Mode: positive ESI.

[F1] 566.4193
{71.0887, 2%}
{425.3997, 99%} "C27H53O3+"
{437.1867, 2%}
{531.4702, 3%}
{548.4024, 8%}
{549.3320, 3%}
{549.4001, 3%}
{549.4271, 2%}
{566.4160, 100%} "precursor"
Assignment: LPE 24:0, C29H60NO7P, [M+H]+; lysophosphatidylethanolamine by its class-specific fragments. Branching and the place of the chain on the backbone are not determined. tR 5.2 min.

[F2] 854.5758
{71.0618, 2%}
{184.0728, 5%}
{577.5187, 100%} "C37H69O4+"
{837.5464, 18%} "C43H82O13P+ (loss of NH3)"
{854.5728, 98%} "precursor"
Assignment: Fragments are those of a phosphatidylinositol. Mass fits PI 34:1, C43H81O13P, as [M+NH4]+. tR 5.7 min.

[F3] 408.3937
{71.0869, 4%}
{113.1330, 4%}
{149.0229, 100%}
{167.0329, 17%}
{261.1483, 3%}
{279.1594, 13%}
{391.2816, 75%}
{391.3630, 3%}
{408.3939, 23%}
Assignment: Not annotated. tR 4.9 min.

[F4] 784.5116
{599.5013, 94%} "C39H67O4+"
{725.5074, 3%}
{784.5107, 100%} "precursor"
Assignment: Fragments are those of a phosphatidylserine. Mass fits PS 36:4, C42H74NO10P, as [M+H]+. tR 5.1 min.

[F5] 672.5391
{252.2695, 2%}
{264.2671, 35%} "C18H34N+"
{282.2755, 4%}
{462.4646, 2%}
{474.4648, 11%} "C32H60NO+"
{476.4879, 2%}
{492.4766, 41%} "C32H62NO2+"
{510.4842, 7%}
{654.5270, 100%} "C38H72NO7+ (loss of H2O)"
{655.4482, 3%}
{672.5388, 59%} "precursor"
Assignment: [M+H]+ of HexCer 18:1;O2/14:0, C38H73NO8 (rule-based lipid annotation). Double-bond positions are not determined. tR 5.5 min.

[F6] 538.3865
{59.0630, 1%}
{88.1125, 1%}
{155.0073, 1%}
{207.0324, 3%}
{223.0634, 8%}
{281.0492, 11%}
{297.0860, 1%}
{299.0666, 1%}
{366.3729, 3%} "C24H48NO+"
{397.3668, 39%} "C25H49O3+"
{477.3241, 3%}
{477.3481, 2%}
{480.2588, 1%}
{503.4308, 1%}
{520.3730, 13%} "C27H55NO6P+ (loss of H2O)"
{521.1139, 4%}
{536.6580, 2%}
{538.3864, 100%} "precursor"
Assignment: Fragments are those of a lysophosphatidylethanolamine. Mass fits LPE 22:0, C27H56NO7P, as [M+H]+. tR 4.5 min.

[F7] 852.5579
{575.4998, 100%} "C37H67O4+"
{578.5232, 2%}
{835.5308, 14%} "C43H80O13P+ (loss of NH3)"
Assignment: phosphatidylinositol; PI 34:2; C43H79O13P; [M+NH4]+. tR 5.3 min.

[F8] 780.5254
{184.0712, 2%}
{252.2673, 2%}
{264.2678, 16%} "C18H34N+"
{502.4918, 8%}
{520.5077, 19%} "C34H66NO2+"
{538.5120, 4%}
{605.5473, 3%}
{682.5598, 88%} "C40H76NO7+ (loss of H2O4S)"
{700.5695, 29%} "C40H78NO8+ (loss of SO3)"
{719.2566, 2%}
{720.2604, 4%}
{720.2924, 3%}
{762.5392, 3%}
{763.5001, 2%}
{780.5287, 100%} "precursor"
Assignment: Likely formula C40H77NO11S ([M+H]+, ion C40H78NO11S+). Class: Sphingolipids. tR 5.0 min.

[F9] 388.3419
{57.0721, 2%}
{71.0881, 4%}
{101.0600, 9%} "C5H9O2+"
{111.0444, 16%} "C6H7O2+"
{129.0538, 61%} "C6H9O3+"
{147.0642, 19%} "C6H11O4+"
{241.1792, 18%}
{259.1892, 23%} "C14H27O4+"
{371.2352, 2%}
{371.3152, 100%} "C22H43O4+ (loss of NH3)"
{388.3435, 17%} "precursor"
Assignment: The ion is C22H46NO4+. Class: Fatty Acyls. tR 4.2 min.

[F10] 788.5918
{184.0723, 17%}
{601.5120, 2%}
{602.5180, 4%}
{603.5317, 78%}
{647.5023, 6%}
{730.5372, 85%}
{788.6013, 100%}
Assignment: Not annotated. tR 5.8 min.

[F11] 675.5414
{125.0046, 1%}
{184.0728, 34%} "C5H15NO4P+"
{577.5240, 1%}
{657.5047, 1%}
{657.6151, 1%}
{675.5413, 100%} "precursor"
Assignment: Level 3: SM 32:1;O2 | C37H75N2O6P | [M+H]+. tR 5.4 min.

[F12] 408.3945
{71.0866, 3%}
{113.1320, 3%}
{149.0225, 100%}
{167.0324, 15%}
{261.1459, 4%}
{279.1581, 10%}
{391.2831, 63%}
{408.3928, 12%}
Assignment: Not annotated. tR 4.5 min.

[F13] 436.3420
{71.0873, 3%}
{113.1325, 2%}
{149.0233, 46%} "C8H5O3+"
{167.0343, 9%} "C8H7O4+"
{261.1492, 4%}
{279.1595, 10%} "C16H23O4+"
{391.2828, 67%} "C24H39O4+ (loss of C2H7N)"
{436.3427, 100%} "precursor"
Assignment: Likely formula C26H42O4 ([M+NH4]+, ion C26H46NO4+). Class: Benzene and substituted derivatives. tR 3.5 min.

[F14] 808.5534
{207.9975, 3%}
{264.2682, 13%} "C18H34N+"
{530.5280, 8%} "C36H68NO+"
{548.5385, 24%} "C36H70NO2+"
{566.5514, 4%}
{601.5106, 3%}
{623.5003, 9%} "C41H67O4+"
{710.5914, 100%} "C42H80NO7+ (loss of H2O4S)"
{728.6024, 33%} "C42H82NO8+ (loss of SO3)"
{790.5505, 3%}
Assignment: Likely formula C42H81NO11S ([M+H]+, ion C42H82NO11S+). tR 5.5 min.
Ranked candidates for C42H81NO11S [M+H]+: CCCCCCCCCCCCCC=CC(O)C(COC1OC(CO)C(OS(=O)(=O)O)C(O)C1O)NC(=O)CCCCCCCCCCCCCCCCC, p=23% | CCCCCC=CC(O)C(COC1OC(CO)C(O)C(OSOOO)C1O)NC(=O)CCCCCCCCCCCCCCCCCCCCCCCCC, p=4% | other, p=73%

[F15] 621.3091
{213.1636, 1%}
{215.1427, 2%} "C15H19O+"
{223.0517, 7%} "C11H12O3P+"
{241.0623, 1%}
{241.1940, 1%}
{243.1739, 1%}
{271.2050, 6%} "C19H27O+"
{279.1139, 7%} "C15H20O3P+"
{297.1256, 1%}
{335.1757, 8%}
{377.0905, 1%}
{397.0591, 3%} "C17H19O7P2+"
{433.1541, 3%} "C19H31O7P2+"
{453.1223, 12%} "C21H27O7P2+"
{509.1846, 37%} "C25H35O7P2+"
{565.2468, 26%} "C29H43O7P2+ (loss of C4H8)"
{619.3270, 1%}
{621.3088, 100%} "precursor"
Assignment: Likely formula C33H50O7P2 ([M+H]+, ion C33H51O7P2+). Class: Benzene and substituted derivatives. tR 4.6 min.
Ranked candidates for C33H50O7P2 [M+H]+: CC(C)(C)c1ccc(OP2OCC3(CO2)COP(=O)(Oc2ccc(C(C)(C)C)cc2C(C)(C)C)OC3)c(C(C)(C)C)c1, p=30% | CC(C)(C)c1ccc(OP2(=O)OCC3(CO2)COP(=O)(c2ccc(C(C)(C)C)cc2C(C)(C)C)OC3)c(C(C)(C)C)c1 (in silico), p=4% | other, p=66%

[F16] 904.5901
{341.3040, 12%} "C21H41O3+"
{583.3224, 2%}
{625.5344, 2%}
{627.5319, 100%} "C41H71O4+"
{629.1763, 2%}
{887.5609, 21%} "C47H84O13P+ (loss of NH3)"
{904.5874, 14%} "precursor"
Assignment: [M+NH4]+ of PI 38:4, C47H83O13P (rule-based lipid annotation). tR 5.8 min.

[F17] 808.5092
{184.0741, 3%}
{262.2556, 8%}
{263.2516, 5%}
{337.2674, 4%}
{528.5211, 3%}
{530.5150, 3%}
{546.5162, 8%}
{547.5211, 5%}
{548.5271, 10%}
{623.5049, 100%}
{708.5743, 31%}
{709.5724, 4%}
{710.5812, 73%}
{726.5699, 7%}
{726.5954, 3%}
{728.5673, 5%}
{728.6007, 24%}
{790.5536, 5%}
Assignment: [M+H]+ of PS 38:6, C44H74NO10P (rule-based lipid annotation). tR 5.1 min.

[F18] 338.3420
{55.0568, 3%}
{57.0724, 3%}
{69.0715, 4%}
{81.0705, 3%} "C6H9+"
{83.0864, 5%} "C6H11+"
{95.0858, 3%} "C7H11+"
{97.1013, 5%} "C7H13+"
{109.1010, 3%} "C8H13+"
{111.1159, 3%} "C8H15+"
{114.0912, 2%} "C6H12NO+"
{121.1007, 4%} "C9H13+"
{128.1066, 2%} "C7H14NO+"
{135.1158, 6%} "C10H15+"
{149.1309, 5%}
{163.1471, 3%} "C12H19+"
{303.3040, 19%} "C22H39+ (loss of H2O + NH3)"
{321.3143, 31%} "C22H41O+ (loss of NH3)"
{338.3405, 100%} "precursor"
Assignment: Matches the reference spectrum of FA 22:1 amide: C22H43NO, ion [M+H]+. Compound class: fatty acid amide. tR 4.6 min.

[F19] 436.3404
{71.0874, 1%}
{113.1312, 2%}
{149.0229, 47%} "C8H5O3+"
{167.0329, 9%} "C8H7O4+"
{261.1483, 4%}
{279.1594, 11%} "C16H23O4+"
{377.1255, 2%}
{391.2838, 63%} "C24H39O4+ (loss of C2H7N)"
{419.3250, 2%}
{436.3427, 100%} "precursor"
Assignment: Likely formula C26H42O4 ([M+NH4]+, ion C26H46NO4+). tR 4.0 min.

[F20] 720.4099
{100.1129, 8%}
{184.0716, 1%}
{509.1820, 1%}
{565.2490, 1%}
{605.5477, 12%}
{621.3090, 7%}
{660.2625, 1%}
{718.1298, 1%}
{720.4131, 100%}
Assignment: Not annotated. tR 4.7 min.

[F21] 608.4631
{86.0971, 1%}
{104.1073, 5%} "C5H14NO+"
{124.9994, 1%} "C2H6O4P+"
{184.0730, 20%} "C5H15NO4P+"
{258.1104, 1%} "C8H21NO6P+"
{425.3983, 2%} "C27H53O3+"
{531.3781, 1%} "C29H56O6P+ (loss of C3H11NO)"
{590.4550, 20%} "C32H65NO6P+ (loss of H2O)"
{606.5270, 2%}
{608.4632, 100%} "precursor"
Assignment: Fragments are those of a lysophosphatidylcholine. Mass fits LPC 24:0, C32H66NO7P, as [M+H]+. Branching and the place of the chain on the backbone are not determined. tR 5.3 min.

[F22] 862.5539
{184.0725, 5%}
{339.2877, 3%}
{677.5497, 77%}
{764.6346, 4%}
{804.5524, 67%} "C46H79NO8P+ (loss of C2H2O2)"
{862.5660, 100%} "precursor"
Assignment: PS 42:7, C48H80NO10P, [M+H]+; phosphatidylserine by its class-specific fragments. Only the total of carbons and double bonds is known. tR 5.8 min.

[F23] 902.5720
{339.2846, 3%}
{603.5258, 9%}
{625.5179, 100%}
{885.5474, 22%} "C47H82O13P+ (loss of NH3)"
{902.5642, 36%} "precursor"
Assignment: Lipid: PI 38:5 (C47H81O13P, [M+NH4]+). tR 5.4 min.

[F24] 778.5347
{184.0724, 12%} "C5H15NO4P+"
{281.0522, 4%}
{283.0464, 3%}
{341.0182, 3%}
{343.0141, 4%}
{355.0682, 9%}
{356.0720, 5%}
{357.0686, 8%}
{371.1003, 9%}
{372.0981, 4%} "C19H19NO5P+"
{373.0966, 10%}
{430.0876, 3%}
{431.0862, 6%}
{445.1196, 4%}
{447.1200, 7%}
{505.1091, 5%}
{743.1942, 9%}
{778.5350, 100%} "precursor"
Assignment: Fragments are those of a phosphatidylcholine. Mass fits PC 36:6, C44H76NO8P, as [M+H]+. Sum composition; the individual chains are not resolved. tR 5.5 min.

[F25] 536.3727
{281.0518, 1%}
{321.3128, 1%}
{364.3532, 3%}
{395.3512, 50%} "C25H47O3+"
{475.3245, 2%}
{518.3616, 13%} "C27H53NO6P+ (loss of H2O)"
{536.3676, 100%} "precursor"
Assignment: lysophosphatidylethanolamine; LPE 22:1; C27H54NO7P; [M+H]+. tR 3.6 min.

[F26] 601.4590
{149.0743, 4%} "C5H13N2OS+"
{341.3066, 2%}
{394.3669, 18%} "C25H48NO2+"
{471.3976, 100%} "C27H55N2O2S+"
{583.4485, 48%} "C33H63N2O4S+ (loss of H2O)"
{601.4594, 44%} "precursor"
Assignment: Likely formula C33H64N2O5S ([M+H]+, ion C33H65N2O5S+). Class: Fatty Acyls. tR 5.9 min.
Ranked candidates for C33H64N2O5S [M+H]+: CCCCCCCCCCCCCCCCCCCCCC(=O)SCCNC(=O)CCNC(=O)C(O)C(C)(C)CO (in silico), p=19% | other, p=81%

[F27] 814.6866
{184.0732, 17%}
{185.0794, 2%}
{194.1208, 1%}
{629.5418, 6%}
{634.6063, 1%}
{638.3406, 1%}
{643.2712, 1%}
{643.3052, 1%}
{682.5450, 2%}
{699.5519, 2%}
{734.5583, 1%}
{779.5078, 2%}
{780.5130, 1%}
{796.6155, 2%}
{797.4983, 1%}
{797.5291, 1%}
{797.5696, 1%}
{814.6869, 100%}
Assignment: No annotation. tR 4.8 min.

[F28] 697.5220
{514.4588, 18%}
{638.4506, 30%} "C34H66NNaO6P+ (loss of C3H9N)"
{695.2833, 1%}
{697.5249, 100%} "precursor"
Assignment: [M+Na]+ of SM 32:1;O2, C37H75N2O6P. tR 5.3 min.

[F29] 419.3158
{57.0720, 5%}
{71.0864, 11%} "C5H11+"
{85.1013, 8%} "C6H13+"
{121.0284, 1%}
{127.1479, 12%} "C9H19+"
{149.0225, 68%} "C8H5O3+"
{167.0325, 2%}
{275.1627, 19%} "C17H23O3+"
{293.1735, 9%} "C17H25O4+"
{419.3130, 100%} "precursor"
Assignment: The ion is C26H43O4+. Class: Benzene and substituted derivatives. tR 5.0 min.

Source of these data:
Organism or sample type: Mus musculus
Study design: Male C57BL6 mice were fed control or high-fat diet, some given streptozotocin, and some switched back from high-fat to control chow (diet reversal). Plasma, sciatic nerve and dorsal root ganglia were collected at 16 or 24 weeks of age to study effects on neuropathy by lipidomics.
Sample: material: sciatic nerve; time: 24 weeks of age; strain: C57BL/6; treatment: high-fat diet plus streptozotocin
Project: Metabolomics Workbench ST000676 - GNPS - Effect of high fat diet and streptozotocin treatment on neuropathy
